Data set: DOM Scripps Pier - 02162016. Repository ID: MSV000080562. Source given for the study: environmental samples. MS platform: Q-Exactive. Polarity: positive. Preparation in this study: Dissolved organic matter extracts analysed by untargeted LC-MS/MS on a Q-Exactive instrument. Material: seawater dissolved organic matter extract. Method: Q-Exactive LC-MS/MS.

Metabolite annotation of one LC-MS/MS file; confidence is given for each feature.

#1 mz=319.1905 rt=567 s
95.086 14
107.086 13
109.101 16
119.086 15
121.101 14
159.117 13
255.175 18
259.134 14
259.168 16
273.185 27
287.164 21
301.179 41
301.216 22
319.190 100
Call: Composition C19H27O4+; not identified further.
Peak assignments: 319.190 = C19H27O4+ (precursor) | 301.179 = C19H25O3+ loss of H2O | 287.164 = C18H23O3+ loss of CH4O | 273.185 = C18H25O2+ loss of CH2O2 | 259.134 = C16H19O3+ loss of C3H8O | 255.175 = C18H23O+ loss of CH2O2 + H2O | 159.117 = C12H15+ | 121.101 = C9H13+ | 119.086 = C9H11+ | 109.101 = C8H13+ | 107.086 = C8H11+ | 95.086 = C7H11+

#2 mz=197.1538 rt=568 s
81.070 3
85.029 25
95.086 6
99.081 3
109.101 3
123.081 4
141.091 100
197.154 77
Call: Composition C12H21O2+; not identified further.
Peak assignments: 197.154 = C12H21O2+ (precursor) | 141.091 = C8H13O2+ loss of C4H8 | 123.081 = C8H11O+ loss of C4H10O | 95.086 = C7H11+ | 85.029 = C4H5O2+

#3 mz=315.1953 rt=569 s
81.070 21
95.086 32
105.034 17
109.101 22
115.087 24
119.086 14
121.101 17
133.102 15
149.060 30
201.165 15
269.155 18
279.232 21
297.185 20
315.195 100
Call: Composition C20H27O3+; not identified further.
Peak assignments: 315.195 = C20H27O3+ (precursor) | 297.185 = C20H25O2+ loss of H2O | 201.165 = C15H21+ | 149.060 = C9H9O2+ | 133.102 = C10H13+ | 121.101 = C9H13+ | 119.086 = C9H11+ | 109.101 = C8H13+ | 105.034 = C7H5O+ | 95.086 = C7H11+ | 81.070 = C6H9+
Possible structures for C20H28O4 [M+H-H2O]+ (probability): CC1CC(O)C2(C)C(C(=O)O)=CCCC2C1(C)CCc1ccoc1, p=0.04 | CC(C)(O)c1ccc2c(c1)C(O)CC1C(C)(C(=O)O)CCCC21C, p=0.04 | CC(C)c1ccc2c(c1)C(OO)CC1C(C)(C(=O)O)CCCC21C, p=0.03 | other, p=0.89

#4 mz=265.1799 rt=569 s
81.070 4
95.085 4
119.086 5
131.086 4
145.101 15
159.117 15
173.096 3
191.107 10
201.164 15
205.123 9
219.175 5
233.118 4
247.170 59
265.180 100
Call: C16H25O3+; most likely C16H24O3 as [M+H]+. No structure assigned.
Peak assignments: 265.180 = C16H25O3+ (precursor) | 247.170 = C16H23O2+ loss of H2O | 219.175 = C15H23O+ loss of CH2O2 | 205.123 = C13H17O2+ loss of C3H8O | 201.164 = C15H21+ loss of CH2O2 + H2O | 191.107 = C12H15O2+ loss of C4H10O | 159.117 = C12H15+ | 145.101 = C11H13+ | 131.086 = C10H11+ | 119.086 = C9H11+ | 95.085 = C7H11+ | 81.070 = C6H9+

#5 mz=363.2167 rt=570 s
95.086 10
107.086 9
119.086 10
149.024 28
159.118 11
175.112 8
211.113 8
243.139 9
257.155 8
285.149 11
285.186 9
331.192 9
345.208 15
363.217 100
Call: Composition C21H31O5+; not identified further.
Peak assignments: 363.217 = C21H31O5+ (precursor) | 345.208 = C21H29O4+ loss of H2O | 331.192 = C20H27O4+ loss of CH4O | 285.186 = C19H25O2+ loss of C2H6O3 | 285.149 = C18H21O3+ loss of C3H10O2 | 257.155 = C17H21O2+ | 243.139 = C16H19O2+ | 175.112 = C12H15O+ | 159.118 = C12H15+ | 149.024 = C8H5O3+ | 119.086 = C9H11+ | 107.086 = C8H11+ | 95.086 = C7H11+

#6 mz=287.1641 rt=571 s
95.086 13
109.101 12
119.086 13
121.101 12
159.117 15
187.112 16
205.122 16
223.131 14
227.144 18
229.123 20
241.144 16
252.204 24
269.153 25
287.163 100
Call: Composition C18H23O3+; not identified further. Co-elutes with 1, which gives this ion as a fragment: possibly formed in the source.
Peak assignments: 287.163 = C18H23O3+ (precursor) | 269.153 = C18H21O2+ loss of H2O | 229.123 = C15H17O2+ loss of C3H6O | 227.144 = C16H19O+ loss of C2H4O2 | 205.122 = C13H17O2+ loss of C5H6O | 187.112 = C13H15O+ | 159.117 = C12H15+ | 121.101 = C9H13+ | 119.086 = C9H11+ | 109.101 = C8H13+ | 95.086 = C7H11+

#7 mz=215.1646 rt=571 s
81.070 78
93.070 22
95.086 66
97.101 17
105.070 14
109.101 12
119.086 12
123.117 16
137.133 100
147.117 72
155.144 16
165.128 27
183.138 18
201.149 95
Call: C12H23O3+; most likely C12H22O3 as [M+H]+. No structure assigned.
Peak assignments: 201.149 = C11H21O3+ loss of CH2 | 183.138 = C11H19O2+ loss of CH4O | 165.128 = C11H17O+ loss of CH6O2 | 155.144 = C10H19O+ loss of C2H4O2 | 147.117 = C11H15+ loss of CH8O3 | 137.133 = C10H17+ loss of C2H6O3 | 123.117 = C9H15+ loss of C3H8O3 | 119.086 = C9H11+ loss of C3H12O3 | 109.101 = C8H13+ | 105.070 = C8H9+ | 97.101 = C7H13+ | 95.086 = C7H11+ | 93.070 = C7H9+ | 81.070 = C6H9+

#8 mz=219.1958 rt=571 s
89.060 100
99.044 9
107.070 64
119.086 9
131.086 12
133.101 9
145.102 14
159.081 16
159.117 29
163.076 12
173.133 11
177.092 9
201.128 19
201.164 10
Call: C12H27O3+; most likely C12H26O3 as [M+H]+. No structure assigned.
Peak assignments: 107.070 = C4H11O3+

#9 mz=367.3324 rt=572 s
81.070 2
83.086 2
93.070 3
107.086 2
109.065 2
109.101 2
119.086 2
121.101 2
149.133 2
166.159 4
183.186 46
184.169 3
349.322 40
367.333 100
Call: Composition C22H43N2O2+; not identified further.
Peak assignments: 367.333 = C22H43N2O2+ (precursor) | 349.322 = C22H41N2O+ loss of H2O | 184.169 = C11H22NO+ | 183.186 = C11H23N2+ | 166.159 = C11H20N+ | 149.133 = C11H17+ | 121.101 = C9H13+ | 107.086 = C8H11+ | 93.070 = C7H9+ | 81.070 = C6H9+

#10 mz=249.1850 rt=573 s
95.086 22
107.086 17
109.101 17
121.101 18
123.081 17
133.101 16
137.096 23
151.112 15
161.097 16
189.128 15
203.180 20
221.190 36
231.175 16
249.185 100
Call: Composition C16H25O2+; not identified further.
Peak assignments: 249.185 = C16H25O2+ (precursor) | 231.175 = C16H23O+ loss of H2O | 221.190 = C15H25O+ loss of CO | 203.180 = C15H23+ loss of CH2O2 | 189.128 = C13H17O+ loss of C3H8O | 161.097 = C11H13O+ loss of C5H12O | 151.112 = C10H15O+ loss of C6H10O | 137.096 = C9H13O+ | 133.101 = C10H13+ | 123.081 = C8H11O+ | 121.101 = C9H13+ | 109.101 = C8H13+ | 107.086 = C8H11+ | 95.086 = C7H11+

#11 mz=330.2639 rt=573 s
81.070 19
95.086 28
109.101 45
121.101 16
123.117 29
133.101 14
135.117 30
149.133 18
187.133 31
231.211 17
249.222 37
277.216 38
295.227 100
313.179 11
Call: C18H36NO4+; most likely C18H32O4 as [M+NH4]+. No structure assigned.
Peak assignments: 295.227 = C18H31O3+ loss of H2O + NH3 | 277.216 = C18H29O2+ loss of 2 H2O + NH3 | 249.222 = C17H29O+ loss of CH7NO3 | 231.211 = C17H27+ loss of CH9NO4 | 187.133 = C10H19O3+ | 149.133 = C11H17+ | 135.117 = C10H15+ | 133.101 = C10H13+ | 123.117 = C9H15+ | 121.101 = C9H13+ | 109.101 = C8H13+ | 95.086 = C7H11+ | 81.070 = C6H9+

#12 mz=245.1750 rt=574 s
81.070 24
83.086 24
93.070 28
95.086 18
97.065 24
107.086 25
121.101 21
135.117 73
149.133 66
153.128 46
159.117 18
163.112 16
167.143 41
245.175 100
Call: C13H25O4+; most likely C13H24O4 as [M+H]+. No structure assigned.
Peak assignments: 245.175 = C13H25O4+ (precursor) | 167.143 = C11H19O+ loss of C2H6O3 | 163.112 = C11H15O+ loss of C2H10O3 | 159.117 = C12H15+ loss of CH10O4 | 153.128 = C10H17O+ loss of C3H8O3 | 149.133 = C11H17+ loss of C2H8O4 | 135.117 = C10H15+ | 121.101 = C9H13+ | 107.086 = C8H11+ | 97.065 = C6H9O+ | 95.086 = C7H11+ | 93.070 = C7H9+ | 83.086 = C6H11+ | 81.070 = C6H9+

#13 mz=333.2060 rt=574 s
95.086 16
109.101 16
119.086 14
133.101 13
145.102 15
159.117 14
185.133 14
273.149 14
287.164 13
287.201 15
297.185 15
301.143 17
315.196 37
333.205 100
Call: Composition C20H29O4+; not identified further.
Peak assignments: 333.205 = C20H29O4+ (precursor) | 315.196 = C20H27O3+ loss of H2O | 297.185 = C20H25O2+ loss of 2 H2O | 287.201 = C19H27O2+ loss of CH2O2 | 287.164 = C18H23O3+ loss of C2H6O | 273.149 = C17H21O3+ loss of C3H8O | 185.133 = C14H17+ | 159.117 = C12H15+ | 145.102 = C11H13+ | 133.101 = C10H13+ | 119.086 = C9H11+ | 109.101 = C8H13+ | 95.086 = C7H11+

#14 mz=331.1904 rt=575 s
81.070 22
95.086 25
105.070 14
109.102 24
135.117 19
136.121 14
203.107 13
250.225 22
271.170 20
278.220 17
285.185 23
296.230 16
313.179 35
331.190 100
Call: Composition C20H27O4+; not identified further.
Peak assignments: 331.190 = C20H27O4+ (precursor) | 313.179 = C20H25O3+ loss of H2O | 285.185 = C19H25O2+ loss of CH2O2 | 271.170 = C18H23O2+ loss of C2H4O2 | 203.107 = C13H15O2+ | 135.117 = C10H15+ | 109.102 = C8H13+ | 105.070 = C8H9+ | 95.086 = C7H11+ | 81.070 = C6H9+

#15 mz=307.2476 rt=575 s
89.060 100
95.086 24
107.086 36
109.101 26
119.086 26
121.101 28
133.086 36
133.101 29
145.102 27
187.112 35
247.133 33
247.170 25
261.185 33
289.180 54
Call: C16H35O5+; most likely C16H34O5 as [M+H]+. No structure assigned.
Peak assignments: 145.102 = C11H13+ | 133.101 = C10H13+ | 133.086 = C6H13O3+ | 121.101 = C9H13+ | 119.086 = C9H11+ | 109.101 = C8H13+ | 107.086 = C8H11+ | 95.086 = C7H11+ | 89.060 = C4H9O2+

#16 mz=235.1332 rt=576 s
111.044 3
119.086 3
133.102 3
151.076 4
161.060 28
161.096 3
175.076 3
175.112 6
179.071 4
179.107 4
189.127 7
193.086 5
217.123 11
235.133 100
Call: Composition C14H19O3+; not identified further.
Peak assignments: 235.133 = C14H19O3+ (precursor) | 217.123 = C14H17O2+ loss of H2O | 193.086 = C11H13O3+ loss of C3H6 | 189.127 = C13H17O+ loss of CH2O2 | 179.107 = C11H15O2+ loss of C3H4O | 179.071 = C10H11O3+ loss of C4H8 | 175.112 = C12H15O+ loss of C2H4O2 | 175.076 = C11H11O2+ loss of C3H8O | 161.096 = C11H13O+ loss of C3H6O2 | 161.060 = C10H9O2+ loss of C4H10O | 151.076 = C9H11O2+ loss of C5H8O | 133.102 = C10H13+ | 119.086 = C9H11+ | 111.044 = C6H7O2+

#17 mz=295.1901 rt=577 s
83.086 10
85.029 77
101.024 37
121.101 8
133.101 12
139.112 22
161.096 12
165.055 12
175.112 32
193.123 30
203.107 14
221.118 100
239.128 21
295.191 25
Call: C17H27O4+; most likely C17H26O4 as [M+H]+. No structure assigned.
Peak assignments: 295.191 = C17H27O4+ (precursor) | 239.128 = C13H19O4+ loss of C4H8 | 221.118 = C13H17O3+ loss of C4H10O | 193.123 = C12H17O2+ | 175.112 = C12H15O+ | 165.055 = C9H9O3+ | 161.096 = C11H13O+ | 139.112 = C9H15O+ | 133.101 = C10H13+ | 121.101 = C9H13+ | 101.024 = C4H5O3+ | 85.029 = C4H5O2+ | 83.086 = C6H11+

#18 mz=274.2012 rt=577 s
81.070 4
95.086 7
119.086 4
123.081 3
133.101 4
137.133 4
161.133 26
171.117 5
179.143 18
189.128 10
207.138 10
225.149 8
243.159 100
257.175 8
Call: Composition C14H28NO4+; not identified further.
Peak assignments: 257.175 = C14H25O4+ loss of NH3 | 243.159 = C13H23O4+ loss of CH5N | 225.149 = C13H21O3+ loss of CH7NO | 207.138 = C13H19O2+ loss of CH9NO2 | 189.128 = C13H17O+ loss of CH11NO3 | 179.143 = C12H19O+ loss of C2H9NO3 | 171.117 = C13H15+ | 161.133 = C12H17+ | 119.086 = C9H11+ | 95.086 = C7H11+

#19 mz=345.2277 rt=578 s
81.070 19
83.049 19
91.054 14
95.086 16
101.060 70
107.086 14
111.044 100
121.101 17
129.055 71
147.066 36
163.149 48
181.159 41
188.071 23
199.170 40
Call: C18H33O6+; most likely C18H32O6 as [M+H]+. No structure assigned.
Peak assignments: 199.170 = C12H23O2+ | 181.159 = C12H21O+ | 163.149 = C12H19+ | 147.066 = C6H11O4+ | 129.055 = C6H9O3+ | 121.101 = C9H13+ | 111.044 = C6H7O2+ | 107.086 = C8H11+ | 101.060 = C5H9O2+ | 95.086 = C7H11+ | 91.054 = C7H7+ | 83.049 = C5H7O+ | 81.070 = C6H9+
Possible structures for C18H32O6 [M+H]+ (probability): O=C(O)CCCCCCCCCCCOC(=O)CCCCC(=O)O (in silico), p=0.12 | other, p=0.88

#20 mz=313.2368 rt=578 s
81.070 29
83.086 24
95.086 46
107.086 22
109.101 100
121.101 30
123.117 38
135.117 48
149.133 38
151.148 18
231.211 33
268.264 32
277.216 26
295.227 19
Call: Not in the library, but it fragments like Nephrosteranic acid (CCCCCCCCCCCC1OC(=O)C(C)C1C(=O)O) offset by +14.0157 = +CH2. Formula C18H32O4, [M+H]+. The link is tentative.
Peak assignments: 295.227 = C18H31O3+ loss of H2O | 277.216 = C18H29O2+ loss of 2 H2O | 231.211 = C17H27+ loss of CH6O4 | 151.148 = C11H19+ | 149.133 = C11H17+ | 135.117 = C10H15+ | 123.117 = C9H15+ | 121.101 = C9H13+ | 109.101 = C8H13+ | 107.086 = C8H11+ | 95.086 = C7H11+ | 83.086 = C6H11+ | 81.070 = C6H9+

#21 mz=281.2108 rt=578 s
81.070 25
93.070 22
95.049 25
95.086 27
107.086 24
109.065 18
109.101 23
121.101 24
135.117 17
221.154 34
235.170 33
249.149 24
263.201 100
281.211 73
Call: Composition C17H29O3+; not identified further.
Peak assignments: 281.211 = C17H29O3+ (precursor) | 263.201 = C17H27O2+ loss of H2O | 235.170 = C15H23O2+ loss of C2H6O | 221.154 = C14H21O2+ loss of C3H8O | 135.117 = C10H15+ | 121.101 = C9H13+ | 109.101 = C8H13+ | 109.065 = C7H9O+ | 107.086 = C8H11+ | 95.086 = C7H11+ | 95.049 = C6H7O+ | 93.070 = C7H9+ | 81.070 = C6H9+

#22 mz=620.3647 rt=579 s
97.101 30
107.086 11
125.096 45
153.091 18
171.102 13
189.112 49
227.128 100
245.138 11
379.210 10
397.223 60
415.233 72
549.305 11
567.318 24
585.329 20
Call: Best ion formula, uncertain: C30H54NO12+.
Peak assignments: 585.329 = C30H49O11+ loss of H2O + NH3 | 567.318 = C30H47O10+ loss of 2 H2O + NH3 | 549.305 = C30H45O9+ loss of H9NO3 | 415.233 = C21H35O8+ | 397.223 = C21H33O7+ | 245.138 = C12H21O5+ | 227.128 = C12H19O4+ | 189.112 = C9H17O4+ | 171.102 = C9H15O3+ | 153.091 = C9H13O2+ | 125.096 = C8H13O+ | 107.086 = C8H11+ | 97.101 = C7H13+

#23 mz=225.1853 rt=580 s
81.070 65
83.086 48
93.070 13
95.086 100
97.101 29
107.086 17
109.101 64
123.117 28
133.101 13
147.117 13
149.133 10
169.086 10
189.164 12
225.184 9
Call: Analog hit: FA 20:2 | [M+H]+ | delta -84.0939 | -C6H12. That gives C14H24O2 ([M+H]+). Reads as C6H12 fewer (shorter chain).
Peak assignments: 225.184 = C14H25O2+ (precursor) | 189.164 = C14H21+ loss of 2 H2O | 149.133 = C11H17+ loss of C3H8O2 | 147.117 = C11H15+ loss of C3H10O2 | 123.117 = C9H15+ | 109.101 = C8H13+ | 107.086 = C8H11+ | 97.101 = C7H13+ | 95.086 = C7H11+ | 93.070 = C7H9+ | 83.086 = C6H11+ | 81.070 = C6H9+

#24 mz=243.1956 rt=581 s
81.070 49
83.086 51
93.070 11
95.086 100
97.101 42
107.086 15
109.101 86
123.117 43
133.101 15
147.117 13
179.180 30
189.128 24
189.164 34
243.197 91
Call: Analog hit: Brassylic acid | O=C(O)CCCCCCCCCCCC(=O)O | [M+H-H2O]+ | delta +16.0313 | +CH4. That gives C14H27O3+. The formula is firmer than the structure.
Peak assignments: 243.197 = C14H27O3+ (precursor) | 189.164 = C14H21+ loss of 3 H2O | 179.180 = C13H23+ loss of CH2O2 + H2O | 147.117 = C11H15+ loss of C3H12O3 | 133.101 = C10H13+ | 123.117 = C9H15+ | 109.101 = C8H13+ | 107.086 = C8H11+ | 97.101 = C7H13+ | 95.086 = C7H11+ | 93.070 = C7H9+ | 83.086 = C6H11+ | 81.070 = C6H9+

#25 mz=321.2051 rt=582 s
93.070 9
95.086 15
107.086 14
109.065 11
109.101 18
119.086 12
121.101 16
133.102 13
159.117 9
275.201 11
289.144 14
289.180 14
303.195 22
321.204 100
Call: Not annotated.

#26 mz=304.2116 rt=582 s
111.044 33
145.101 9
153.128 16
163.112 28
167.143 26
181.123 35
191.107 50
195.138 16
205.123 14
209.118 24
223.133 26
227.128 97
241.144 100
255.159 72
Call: C15H30NO5+; most likely C15H26O5 as [M+NH4]+. No structure assigned.
Peak assignments: 255.159 = C14H23O4+ loss of CH7NO | 241.144 = C13H21O4+ loss of C2H9NO | 227.128 = C12H19O4+ loss of C3H11NO | 223.133 = C13H19O3+ loss of C2H11NO2 | 209.118 = C12H17O3+ loss of C3H13NO2 | 205.123 = C13H17O2+ loss of C2H13NO3 | 195.138 = C12H19O2+ | 191.107 = C12H15O2+ | 167.143 = C11H19O+ | 163.112 = C11H15O+ | 153.128 = C10H17O+ | 145.101 = C11H13+ | 111.044 = C6H7O2+

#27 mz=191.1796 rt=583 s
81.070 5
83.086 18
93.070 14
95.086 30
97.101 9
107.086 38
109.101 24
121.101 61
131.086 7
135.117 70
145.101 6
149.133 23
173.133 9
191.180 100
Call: Composition C14H23+; not identified further.
Peak assignments: 191.180 = C14H23+ (precursor) | 149.133 = C11H17+ loss of C3H6 | 135.117 = C10H15+ loss of C4H8 | 121.101 = C9H13+ loss of C5H10 | 109.101 = C8H13+ loss of C6H10 | 107.086 = C8H11+ loss of C6H12 | 97.101 = C7H13+ loss of C7H10 | 95.086 = C7H11+ loss of C7H12 | 93.070 = C7H9+ loss of C7H14 | 83.086 = C6H11+ | 81.070 = C6H9+

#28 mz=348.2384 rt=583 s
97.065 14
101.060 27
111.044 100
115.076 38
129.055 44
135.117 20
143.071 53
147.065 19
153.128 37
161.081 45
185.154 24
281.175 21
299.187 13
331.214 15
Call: C17H34NO6+; most likely C17H30O6 as [M+NH4]+. No structure assigned. Class: Fatty Acyls.
Peak assignments: 299.187 = C16H27O5+ loss of CH7NO | 281.175 = C16H25O4+ loss of CH9NO2 | 185.154 = C11H21O2+ | 161.081 = C7H13O4+ | 153.128 = C10H17O+ | 147.065 = C6H11O4+ | 143.071 = C7H11O3+ | 135.117 = C10H15+ | 129.055 = C6H9O3+ | 115.076 = C6H11O2+ | 111.044 = C6H7O2+ | 101.060 = C5H9O2+ | 97.065 = C6H9O+

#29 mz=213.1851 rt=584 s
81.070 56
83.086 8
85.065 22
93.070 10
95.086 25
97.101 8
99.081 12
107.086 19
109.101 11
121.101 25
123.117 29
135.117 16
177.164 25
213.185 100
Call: Composition C13H25O2+; not identified further.
Peak assignments: 213.185 = C13H25O2+ (precursor) | 177.164 = C13H21+ loss of 2 H2O | 135.117 = C10H15+ loss of C3H10O2 | 123.117 = C9H15+ loss of C4H10O2 | 109.101 = C8H13+ | 107.086 = C8H11+ | 99.081 = C6H11O+ | 97.101 = C7H13+ | 95.086 = C7H11+ | 93.070 = C7H9+ | 85.065 = C5H9O+ | 83.086 = C6H11+ | 81.070 = C6H9+

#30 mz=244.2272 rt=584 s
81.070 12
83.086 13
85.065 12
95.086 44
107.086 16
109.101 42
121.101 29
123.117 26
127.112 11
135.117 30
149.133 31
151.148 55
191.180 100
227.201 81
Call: Composition C14H30NO2+; not identified further.
Peak assignments: 227.201 = C14H27O2+ loss of NH3 | 191.180 = C14H23+ loss of 2 H2O + NH3 | 151.148 = C11H19+ loss of C3H11NO2 | 149.133 = C11H17+ loss of C3H13NO2 | 127.112 = C8H15O+ | 123.117 = C9H15+ | 121.101 = C9H13+ | 109.101 = C8H13+ | 107.086 = C8H11+ | 95.086 = C7H11+ | 85.065 = C5H9O+ | 83.086 = C6H11+ | 81.070 = C6H9+
